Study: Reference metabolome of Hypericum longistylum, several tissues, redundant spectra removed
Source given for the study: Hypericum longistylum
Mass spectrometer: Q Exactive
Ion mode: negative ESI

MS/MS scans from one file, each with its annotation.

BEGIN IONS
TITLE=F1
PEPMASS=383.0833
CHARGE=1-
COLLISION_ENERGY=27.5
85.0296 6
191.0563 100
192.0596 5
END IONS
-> Tentative composition C13H19O13-. (p = 0.65).
Assigned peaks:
- m/z 191.0563 C7H11O6-
- m/z 85.0296 C4H5O2-

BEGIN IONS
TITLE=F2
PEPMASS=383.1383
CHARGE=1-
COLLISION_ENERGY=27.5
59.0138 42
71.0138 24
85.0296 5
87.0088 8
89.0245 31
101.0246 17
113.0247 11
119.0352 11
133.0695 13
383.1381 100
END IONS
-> Ion formula C15H27O9S-; adduct and structure open. (p = 0.96).
Assigned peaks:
- m/z 383.1381 precursor
- m/z 133.0695 C6H13OS-
- m/z 119.0352 C4H7O4-
- m/z 113.0247 C5H5O3-
- m/z 101.0246 C4H5O3-
- m/z 89.0245 C3H5O3-
- m/z 87.0088 C3H3O3-
- m/z 85.0296 C4H5O2-
- m/z 71.0138 C3H3O2-
- m/z 59.0138 C2H3O2-

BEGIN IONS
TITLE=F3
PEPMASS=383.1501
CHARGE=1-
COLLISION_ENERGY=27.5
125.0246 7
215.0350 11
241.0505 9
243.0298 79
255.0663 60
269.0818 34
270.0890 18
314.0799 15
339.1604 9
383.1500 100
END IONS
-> Likely formula C22H24O6 ([M-H]-, ion C22H23O6-). (p = 0.78).
Chance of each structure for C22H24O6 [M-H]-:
- CCCC=CC(=O)OC(CC=C(C)C)C1=CC(=O)c2c(O)ccc(O)c2C1=O (0.14)
- CCC=CCC(=O)OC(CC=C(C)C)C1=CC(=O)c2c(O)ccc(O)c2C1=O (0.08)
- none of these (0.78)
Assigned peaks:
- m/z 383.1500 precursor
- m/z 339.1604 C21H23O4-
- m/z 314.0799 C17H14O6-•
- m/z 270.0890 C16H14O4-•
- m/z 269.0818 C16H13O4-
- m/z 255.0663 C15H11O4-
- m/z 243.0298 C13H7O5-
- m/z 241.0505 C14H9O4-
- m/z 215.0350 C12H7O4-
- m/z 125.0246 C6H5O3-
